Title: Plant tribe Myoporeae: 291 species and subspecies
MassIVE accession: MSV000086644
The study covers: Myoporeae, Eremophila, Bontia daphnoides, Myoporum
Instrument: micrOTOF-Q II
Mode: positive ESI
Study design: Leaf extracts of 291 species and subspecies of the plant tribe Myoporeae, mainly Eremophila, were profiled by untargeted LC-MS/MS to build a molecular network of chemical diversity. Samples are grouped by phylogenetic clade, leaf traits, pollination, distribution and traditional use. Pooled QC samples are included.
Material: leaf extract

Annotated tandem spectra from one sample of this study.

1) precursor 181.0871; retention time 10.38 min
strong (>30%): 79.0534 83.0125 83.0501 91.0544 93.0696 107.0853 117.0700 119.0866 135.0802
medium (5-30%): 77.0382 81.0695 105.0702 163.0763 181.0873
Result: Composition C10H13O3+; not identified further.
Assigned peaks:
- 77.0382: C6H5+
- 79.0534: C6H7+
- 81.0695: C6H9+
- 83.0125: C4H3O2+ loss of C6H10O
- 83.0501: C5H7O+ loss of C5H6O2
- 91.0544: C7H7+ loss of C3H6O3
- 93.0696: C7H9+ loss of C3H4O3
- 105.0702: C8H9+ loss of C2H4O3
- 107.0853: C8H11+ loss of C2H2O3
- 117.0700: C9H9+ loss of CH2O2 + H2O
- 119.0866: C9H11+ loss of CH2O3
- 135.0802: C9H11O+ loss of CH2O2
- 163.0763: C10H11O2+ loss of H2O
- 181.0873: C10H13O3+ (precursor)

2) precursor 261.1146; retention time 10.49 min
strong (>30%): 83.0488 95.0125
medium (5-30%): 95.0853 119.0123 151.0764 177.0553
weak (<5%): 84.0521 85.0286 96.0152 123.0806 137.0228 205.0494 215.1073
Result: Composition C15H17O4+; not identified further.
Assigned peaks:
- 83.0488: C5H7O+
- 95.0125: C5H3O2+
- 95.0853: C7H11+
- 137.0228: C7H5O3+
- 151.0764: C9H11O2+
- 177.0553: C10H9O3+ loss of C5H8O

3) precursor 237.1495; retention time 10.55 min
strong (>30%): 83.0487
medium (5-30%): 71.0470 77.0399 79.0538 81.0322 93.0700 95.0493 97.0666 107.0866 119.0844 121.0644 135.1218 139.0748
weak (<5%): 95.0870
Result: Composition C14H21O3+; not identified further.
Assigned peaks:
- 77.0399: C6H5+
- 79.0538: C6H7+
- 81.0322: C5H5O+
- 83.0487: C5H7O+
- 93.0700: C7H9+
- 95.0493: C6H7O+
- 107.0866: C8H11+
- 119.0844: C9H11+
- 121.0644: C8H9O+
- 139.0748: C8H11O2+ loss of C6H10O

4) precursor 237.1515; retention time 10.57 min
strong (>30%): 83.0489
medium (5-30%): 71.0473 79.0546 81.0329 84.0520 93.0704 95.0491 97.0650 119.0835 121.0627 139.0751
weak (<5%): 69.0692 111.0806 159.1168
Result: Composition C14H21O3+; not identified further.
Assigned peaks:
- 69.0692: C5H9+
- 79.0546: C6H7+
- 81.0329: C5H5O+
- 83.0489: C5H7O+
- 93.0704: C7H9+
- 95.0491: C6H7O+
- 97.0650: C6H9O+
- 139.0751: C8H11O2+ loss of C6H10O
- 159.1168: C12H15+ loss of C2H6O3

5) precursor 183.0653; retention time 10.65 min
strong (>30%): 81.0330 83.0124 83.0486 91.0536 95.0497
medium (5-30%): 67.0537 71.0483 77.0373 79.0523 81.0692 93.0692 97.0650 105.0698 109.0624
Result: Composition C9H11O4+; not identified further.
Assigned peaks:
- 67.0537: C5H7+
- 71.0483: C4H7O+
- 77.0373: C6H5+
- 81.0330: C5H5O+
- 81.0692: C6H9+
- 83.0124: C4H3O2+
- 83.0486: C5H7O+
- 91.0536: C7H7+ loss of C2H4O4
- 93.0692: C7H9+ loss of C2H2O4
- 95.0497: C6H7O+ loss of C3H4O3
- 97.0650: C6H9O+ loss of C3H2O3
- 105.0698: C8H9+ loss of CH2O4

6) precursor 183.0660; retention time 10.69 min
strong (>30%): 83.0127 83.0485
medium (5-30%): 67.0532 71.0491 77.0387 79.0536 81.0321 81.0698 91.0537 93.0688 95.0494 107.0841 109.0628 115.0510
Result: Composition C9H11O4+; not identified further.
Assigned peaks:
- 67.0532: C5H7+
- 71.0491: C4H7O+
- 77.0387: C6H5+
- 79.0536: C6H7+
- 81.0321: C5H5O+
- 81.0698: C6H9+
- 83.0127: C4H3O2+
- 83.0485: C5H7O+
- 91.0537: C7H7+ loss of C2H4O4
- 93.0688: C7H9+ loss of C2H2O4
- 95.0494: C6H7O+ loss of C3H4O3

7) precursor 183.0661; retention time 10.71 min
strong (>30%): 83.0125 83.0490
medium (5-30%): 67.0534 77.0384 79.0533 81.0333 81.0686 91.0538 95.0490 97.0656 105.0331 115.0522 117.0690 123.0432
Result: Composition C9H11O4+; not identified further.
Assigned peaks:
- 67.0534: C5H7+
- 77.0384: C6H5+
- 79.0533: C6H7+
- 81.0333: C5H5O+
- 81.0686: C6H9+
- 83.0125: C4H3O2+
- 83.0490: C5H7O+
- 91.0538: C7H7+ loss of C2H4O4
- 95.0490: C6H7O+ loss of C3H4O3
- 97.0656: C6H9O+ loss of C3H2O3
- 105.0331: C7H5O+ loss of C2H6O3
- 123.0432: C7H7O2+ loss of C2H4O2

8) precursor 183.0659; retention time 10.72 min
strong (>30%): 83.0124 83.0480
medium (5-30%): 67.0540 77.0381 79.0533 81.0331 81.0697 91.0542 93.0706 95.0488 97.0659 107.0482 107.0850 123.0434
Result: Composition C9H11O4+; not identified further.
Assigned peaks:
- 67.0540: C5H7+
- 77.0381: C6H5+
- 79.0533: C6H7+
- 81.0331: C5H5O+
- 81.0697: C6H9+
- 83.0124: C4H3O2+
- 83.0480: C5H7O+
- 91.0542: C7H7+ loss of C2H4O4
- 93.0706: C7H9+ loss of C2H2O4
- 95.0488: C6H7O+ loss of C3H4O3
- 97.0659: C6H9O+ loss of C3H2O3
- 107.0482: C7H7O+ loss of C2H4O3
- 123.0434: C7H7O2+ loss of C2H4O2

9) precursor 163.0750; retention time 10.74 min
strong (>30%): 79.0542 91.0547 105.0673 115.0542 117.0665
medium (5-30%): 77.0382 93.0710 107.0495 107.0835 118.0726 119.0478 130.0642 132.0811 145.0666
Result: Composition C10H11O2+; not identified further.
Assigned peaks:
- 77.0382: C6H5+ loss of C4H6O2
- 79.0542: C6H7+ loss of C4H4O2
- 91.0547: C7H7+ loss of C3H4O2
- 93.0710: C7H9+ loss of C3H2O2
- 107.0495: C7H7O+ loss of C3H4O
- 115.0542: C9H7+ loss of CH4O2
- 119.0478: C8H7O+ loss of C2H4O

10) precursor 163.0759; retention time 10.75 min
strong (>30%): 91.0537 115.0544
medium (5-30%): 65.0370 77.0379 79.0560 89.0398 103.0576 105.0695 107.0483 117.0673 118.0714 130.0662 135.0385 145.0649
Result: Composition C10H11O2+; not identified further.
Assigned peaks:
- 65.0370: C5H5+ loss of C5H6O2
- 77.0379: C6H5+ loss of C4H6O2
- 89.0398: C7H5+ loss of C3H6O2
- 91.0537: C7H7+ loss of C3H4O2
- 105.0695: C8H9+ loss of C2H2O2
- 107.0483: C7H7O+ loss of C3H4O
- 115.0544: C9H7+ loss of CH4O2
- 145.0649: C10H9O+ loss of H2O

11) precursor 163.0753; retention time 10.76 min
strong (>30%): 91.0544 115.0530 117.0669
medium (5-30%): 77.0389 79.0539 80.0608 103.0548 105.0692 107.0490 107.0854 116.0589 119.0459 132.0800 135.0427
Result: Composition C10H11O2+; not identified further.
Assigned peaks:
- 77.0389: C6H5+ loss of C4H6O2
- 79.0539: C6H7+ loss of C4H4O2
- 91.0544: C7H7+ loss of C3H4O2
- 103.0548: C8H7+ loss of C2H4O2
- 105.0692: C8H9+ loss of C2H2O2
- 107.0490: C7H7O+ loss of C3H4O
- 107.0854: C8H11+ loss of C2O2
- 115.0530: C9H7+ loss of CH4O2
- 135.0427: C8H7O2+ loss of C2H4

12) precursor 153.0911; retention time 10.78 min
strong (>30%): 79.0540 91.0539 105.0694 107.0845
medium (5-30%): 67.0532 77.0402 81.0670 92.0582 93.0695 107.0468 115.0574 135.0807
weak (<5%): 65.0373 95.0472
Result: Composition C9H13O2+; not identified further.
Assigned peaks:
- 67.0532: C5H7+ loss of C4H6O2
- 79.0540: C6H7+ loss of C3H6O2
- 91.0539: C7H7+ loss of C2H6O2
- 93.0695: C7H9+ loss of C2H4O2
- 105.0694: C8H9+ loss of CH4O2
- 107.0845: C8H11+ loss of CH2O2
- 135.0807: C9H11O+ loss of H2O

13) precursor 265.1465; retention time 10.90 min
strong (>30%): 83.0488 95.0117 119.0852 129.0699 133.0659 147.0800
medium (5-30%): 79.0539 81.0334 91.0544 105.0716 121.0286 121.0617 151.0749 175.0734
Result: Composition C15H21O4+; not identified further.
Assigned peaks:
- 79.0539: C6H7+
- 81.0334: C5H5O+
- 83.0488: C5H7O+
- 91.0544: C7H7+
- 95.0117: C5H3O2+
- 119.0852: C9H11+
- 121.0286: C7H5O2+
- 129.0699: C10H9+
- 133.0659: C9H9O+
- 147.0800: C10H11O+
- 151.0749: C9H11O2+
- 175.0734: C11H11O2+ loss of C4H10O2

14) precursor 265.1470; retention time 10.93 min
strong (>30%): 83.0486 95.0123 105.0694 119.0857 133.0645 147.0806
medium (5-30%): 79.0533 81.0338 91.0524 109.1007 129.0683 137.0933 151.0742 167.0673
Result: Composition C15H21O4+; not identified further.
Assigned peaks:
- 79.0533: C6H7+
- 81.0338: C5H5O+
- 83.0486: C5H7O+
- 95.0123: C5H3O2+
- 105.0694: C8H9+
- 109.1007: C8H13+
- 119.0857: C9H11+
- 129.0683: C10H9+
- 133.0645: C9H9O+
- 147.0806: C10H11O+
- 151.0742: C9H11O2+

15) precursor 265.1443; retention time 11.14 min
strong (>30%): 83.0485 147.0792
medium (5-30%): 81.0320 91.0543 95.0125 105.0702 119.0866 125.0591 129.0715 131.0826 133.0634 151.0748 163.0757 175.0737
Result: Composition C15H21O4+; not identified further.
Assigned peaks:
- 81.0320: C5H5O+
- 83.0485: C5H7O+
- 91.0543: C7H7+
- 95.0125: C5H3O2+
- 105.0702: C8H9+
- 119.0866: C9H11+
- 125.0591: C7H9O2+
- 133.0634: C9H9O+
- 147.0792: C10H11O+
- 151.0748: C9H11O2+
- 163.0757: C10H11O2+
- 175.0737: C11H11O2+ loss of C4H10O2

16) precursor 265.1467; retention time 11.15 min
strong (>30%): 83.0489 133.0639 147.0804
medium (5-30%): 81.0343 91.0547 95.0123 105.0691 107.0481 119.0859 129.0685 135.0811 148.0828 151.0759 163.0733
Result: Composition C15H21O4+; not identified further.
Assigned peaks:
- 81.0343: C5H5O+
- 83.0489: C5H7O+
- 91.0547: C7H7+
- 95.0123: C5H3O2+
- 105.0691: C8H9+
- 107.0481: C7H7O+
- 119.0859: C9H11+
- 129.0685: C10H9+
- 133.0639: C9H9O+
- 135.0811: C9H11O+
- 147.0804: C10H11O+
- 151.0759: C9H11O2+

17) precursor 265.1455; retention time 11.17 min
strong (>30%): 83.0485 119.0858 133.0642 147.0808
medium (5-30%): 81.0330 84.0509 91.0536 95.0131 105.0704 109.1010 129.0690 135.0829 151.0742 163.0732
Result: Composition C15H21O4+; not identified further.
Assigned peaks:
- 81.0330: C5H5O+
- 83.0485: C5H7O+
- 91.0536: C7H7+
- 95.0131: C5H3O2+
- 105.0704: C8H9+
- 109.1010: C8H13+
- 119.0858: C9H11+
- 129.0690: C10H9+
- 133.0642: C9H9O+
- 147.0808: C10H11O+
- 151.0742: C9H11O2+

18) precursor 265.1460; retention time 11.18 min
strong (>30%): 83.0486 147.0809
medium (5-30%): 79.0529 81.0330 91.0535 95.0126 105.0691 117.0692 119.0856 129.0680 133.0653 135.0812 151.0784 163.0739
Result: Composition C15H21O4+; not identified further.
Assigned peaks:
- 79.0529: C6H7+
- 81.0330: C5H5O+
- 83.0486: C5H7O+
- 91.0535: C7H7+
- 95.0126: C5H3O2+
- 105.0691: C8H9+
- 117.0692: C9H9+
- 119.0856: C9H11+
- 129.0680: C10H9+
- 133.0653: C9H9O+
- 135.0812: C9H11O+
- 147.0809: C10H11O+
- 163.0739: C10H11O2+

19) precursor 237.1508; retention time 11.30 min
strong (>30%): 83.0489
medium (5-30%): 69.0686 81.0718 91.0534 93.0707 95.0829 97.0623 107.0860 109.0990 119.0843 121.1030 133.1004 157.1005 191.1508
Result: Composition C14H21O3+; not identified further.
Assigned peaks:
- 69.0686: C5H9+
- 83.0489: C5H7O+
- 91.0534: C7H7+
- 93.0707: C7H9+
- 107.0860: C8H11+
- 119.0843: C9H11+
- 133.1004: C10H13+
- 157.1005: C12H13+ loss of C2H8O3

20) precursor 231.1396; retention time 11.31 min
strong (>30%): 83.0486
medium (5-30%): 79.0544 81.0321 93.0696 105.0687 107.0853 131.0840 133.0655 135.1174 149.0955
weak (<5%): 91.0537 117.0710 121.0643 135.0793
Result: Composition C15H19O2+; not identified further.
Assigned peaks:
- 79.0544: C6H7+
- 81.0321: C5H5O+
- 83.0486: C5H7O+
- 91.0537: C7H7+
- 93.0696: C7H9+
- 105.0687: C8H9+
- 107.0853: C8H11+
- 117.0710: C9H9+
- 121.0643: C8H9O+
- 131.0840: C10H11+
- 133.0655: C9H9O+ loss of C6H10O
- 135.0793: C9H11O+ loss of C6H8O
- 135.1174: C10H15+ loss of C5H4O2
- 149.0955: C10H13O+ loss of C5H6O

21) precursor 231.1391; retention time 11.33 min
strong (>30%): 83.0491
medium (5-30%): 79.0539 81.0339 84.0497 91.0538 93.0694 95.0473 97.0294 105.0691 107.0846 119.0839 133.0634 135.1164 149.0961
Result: Composition C15H19O2+; not identified further.
Assigned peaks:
- 79.0539: C6H7+
- 81.0339: C5H5O+
- 83.0491: C5H7O+
- 91.0538: C7H7+
- 93.0694: C7H9+
- 97.0294: C5H5O2+
- 105.0691: C8H9+
- 107.0846: C8H11+
- 119.0839: C9H11+
- 133.0634: C9H9O+ loss of C6H10O
- 135.1164: C10H15+ loss of C5H4O2
- 149.0961: C10H13O+ loss of C5H6O

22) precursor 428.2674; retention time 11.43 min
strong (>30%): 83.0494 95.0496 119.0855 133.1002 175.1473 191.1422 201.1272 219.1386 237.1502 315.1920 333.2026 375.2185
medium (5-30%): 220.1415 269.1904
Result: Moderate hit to Forskolin, C=CC1(C)CC(=O)C2(O)C(C)(O1)C(OC(C)=O)C(O)C1C(C)(C)CCC(O)C12C; C22H34O7 as [M+NH4]+. The formula is firmer than the structure.
Assigned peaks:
- 83.0494: C5H7O+
- 95.0496: C6H7O+
- 119.0855: C9H11+
- 133.1002: C10H13+
- 175.1473: C13H19+
- 191.1422: C13H19O+
- 201.1272: C14H17O+
- 219.1386: C14H19O2+
- 237.1502: C14H21O3+
- 269.1904: C19H25O+
- 315.1920: C20H27O3+
- 333.2026: C20H29O4+ loss of C2H9NO3
- 375.2185: C22H31O5+ loss of 2 H2O + NH3

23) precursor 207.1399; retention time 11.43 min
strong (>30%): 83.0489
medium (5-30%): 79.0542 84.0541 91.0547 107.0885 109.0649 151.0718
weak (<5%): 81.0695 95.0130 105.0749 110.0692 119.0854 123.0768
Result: Composition C13H19O2+; not identified further.
Assigned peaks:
- 79.0542: C6H7+
- 83.0489: C5H7O+
- 91.0547: C7H7+
- 109.0649: C7H9O+ loss of C6H10O
Structure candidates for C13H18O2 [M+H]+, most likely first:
- CC(C)=CC(=O)CC(C)c1ccc(C)o1 (in silico) (0.13)
- other (0.87)

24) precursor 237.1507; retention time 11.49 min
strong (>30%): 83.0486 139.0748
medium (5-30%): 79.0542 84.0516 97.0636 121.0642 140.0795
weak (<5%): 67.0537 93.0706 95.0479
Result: Composition C14H21O3+; not identified further.
Assigned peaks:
- 79.0542: C6H7+
- 83.0486: C5H7O+
- 95.0479: C6H7O+
- 97.0636: C6H9O+
- 121.0642: C8H9O+
- 139.0748: C8H11O2+ loss of C6H10O

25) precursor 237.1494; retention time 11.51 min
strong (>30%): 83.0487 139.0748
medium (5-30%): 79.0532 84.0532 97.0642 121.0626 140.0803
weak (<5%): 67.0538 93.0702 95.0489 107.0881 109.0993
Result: Composition C14H21O3+; not identified further.
Assigned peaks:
- 79.0532: C6H7+
- 83.0487: C5H7O+
- 93.0702: C7H9+
- 97.0642: C6H9O+
- 139.0748: C8H11O2+ loss of C6H10O

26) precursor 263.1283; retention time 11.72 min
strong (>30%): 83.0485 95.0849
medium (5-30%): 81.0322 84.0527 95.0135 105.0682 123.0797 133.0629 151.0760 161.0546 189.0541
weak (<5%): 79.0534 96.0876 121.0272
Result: Composition C15H19O4+; not identified further.
Assigned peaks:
- 79.0534: C6H7+
- 81.0322: C5H5O+
- 83.0485: C5H7O+
- 95.0135: C5H3O2+
- 95.0849: C7H11+
- 105.0682: C8H9+
- 121.0272: C7H5O2+
- 123.0797: C8H11O+
- 133.0629: C9H9O+
- 151.0760: C9H11O2+
- 189.0541: C11H9O3+ loss of C4H10O

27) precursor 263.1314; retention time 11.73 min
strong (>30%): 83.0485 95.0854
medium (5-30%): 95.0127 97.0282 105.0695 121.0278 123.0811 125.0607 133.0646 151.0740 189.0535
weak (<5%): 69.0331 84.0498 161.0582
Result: Composition C15H19O4+; not identified further.
Assigned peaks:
- 69.0331: C4H5O+
- 83.0485: C5H7O+
- 95.0127: C5H3O2+
- 95.0854: C7H11+
- 97.0282: C5H5O2+
- 105.0695: C8H9+
- 121.0278: C7H5O2+
- 123.0811: C8H11O+
- 125.0607: C7H9O2+
- 133.0646: C9H9O+
- 151.0740: C9H11O2+
- 161.0582: C10H9O2+
- 189.0535: C11H9O3+ loss of C4H10O

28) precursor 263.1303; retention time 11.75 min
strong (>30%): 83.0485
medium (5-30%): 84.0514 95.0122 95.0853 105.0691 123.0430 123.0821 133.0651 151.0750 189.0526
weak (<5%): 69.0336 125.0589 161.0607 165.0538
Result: Composition C15H19O4+; not identified further.
Assigned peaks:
- 69.0336: C4H5O+
- 83.0485: C5H7O+
- 95.0122: C5H3O2+
- 95.0853: C7H11+
- 105.0691: C8H9+
- 123.0430: C7H7O2+
- 133.0651: C9H9O+
- 151.0750: C9H11O2+
- 161.0607: C10H9O2+
- 189.0526: C11H9O3+ loss of C4H10O

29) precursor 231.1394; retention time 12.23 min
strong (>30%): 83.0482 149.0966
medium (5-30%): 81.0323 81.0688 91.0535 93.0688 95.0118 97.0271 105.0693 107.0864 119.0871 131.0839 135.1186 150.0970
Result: Composition C15H19O2+; not identified further.
Assigned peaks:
- 81.0323: C5H5O+
- 81.0688: C6H9+
- 83.0482: C5H7O+
- 91.0535: C7H7+
- 93.0688: C7H9+
- 95.0118: C5H3O2+
- 97.0271: C5H5O2+
- 105.0693: C8H9+
- 107.0864: C8H11+
- 131.0839: C10H11+
- 149.0966: C10H13O+ loss of C5H6O

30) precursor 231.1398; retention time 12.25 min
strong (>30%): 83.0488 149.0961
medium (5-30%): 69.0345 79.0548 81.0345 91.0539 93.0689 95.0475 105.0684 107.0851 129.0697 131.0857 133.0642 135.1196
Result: Composition C15H19O2+; not identified further.
Assigned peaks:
- 69.0345: C4H5O+
- 79.0548: C6H7+
- 81.0345: C5H5O+
- 83.0488: C5H7O+
- 91.0539: C7H7+
- 93.0689: C7H9+
- 95.0475: C6H7O+
- 105.0684: C8H9+
- 107.0851: C8H11+
- 129.0697: C10H9+
- 131.0857: C10H11+
- 133.0642: C9H9O+ loss of C6H10O
- 149.0961: C10H13O+ loss of C5H6O

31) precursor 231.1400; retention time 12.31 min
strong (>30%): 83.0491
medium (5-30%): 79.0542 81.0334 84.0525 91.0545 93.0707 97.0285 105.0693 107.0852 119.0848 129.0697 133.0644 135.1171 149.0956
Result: Composition C15H19O2+; not identified further.
Assigned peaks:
- 79.0542: C6H7+
- 81.0334: C5H5O+
- 83.0491: C5H7O+
- 91.0545: C7H7+
- 93.0707: C7H9+
- 97.0285: C5H5O2+
- 105.0693: C8H9+
- 107.0852: C8H11+
- 119.0848: C9H11+
- 129.0697: C10H9+
- 133.0644: C9H9O+ loss of C6H10O
- 135.1171: C10H15+ loss of C5H4O2
- 149.0956: C10H13O+ loss of C5H6O

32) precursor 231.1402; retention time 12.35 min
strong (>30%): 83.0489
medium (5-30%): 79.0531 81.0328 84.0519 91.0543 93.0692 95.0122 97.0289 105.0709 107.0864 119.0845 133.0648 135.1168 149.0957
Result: Composition C15H19O2+; not identified further.
Assigned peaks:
- 79.0531: C6H7+
- 81.0328: C5H5O+
- 83.0489: C5H7O+
- 91.0543: C7H7+
- 93.0692: C7H9+
- 95.0122: C5H3O2+
- 97.0289: C5H5O2+
- 105.0709: C8H9+
- 107.0864: C8H11+
- 119.0845: C9H11+
- 133.0648: C9H9O+ loss of C6H10O
- 135.1168: C10H15+ loss of C5H4O2
- 149.0957: C10H13O+ loss of C5H6O

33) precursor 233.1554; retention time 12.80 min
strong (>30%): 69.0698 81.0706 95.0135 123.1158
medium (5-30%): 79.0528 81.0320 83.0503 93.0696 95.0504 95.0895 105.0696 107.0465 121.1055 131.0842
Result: Composition C15H21O2+; not identified further.
Assigned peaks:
- 69.0698: C5H9+
- 79.0528: C6H7+
- 81.0320: C5H5O+
- 81.0706: C6H9+
- 83.0503: C5H7O+
- 93.0696: C7H9+
- 95.0135: C5H3O2+
- 95.0504: C6H7O+
- 105.0696: C8H9+
- 123.1158: C9H15+
- 131.0842: C10H11+
Structure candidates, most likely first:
- CC1(C)CCCC(C)(O)C1CC(=O)c1ccoc1 as [M+H-H2O]+ (0.11)
- 1-(furan-3-yl)-4,8-dimethylnona-3,7-dien-1-one, CC(C)=CCCC(C)=CCC(=O)c1ccoc1 as [M+H]+ (0.08)
- C=C1CCCC(C)(C)C1CC(=O)c1ccoc1 as [M+H]+ (0.04)
- 1-(furan-3-yl)-5-hydroxy-4,8-dimethylnon-7-en-1-one, CC(C)=CCC(O)C(C)CCC(=O)c1ccoc1 as [M+H-H2O]+ (0.04)
- other (0.73)
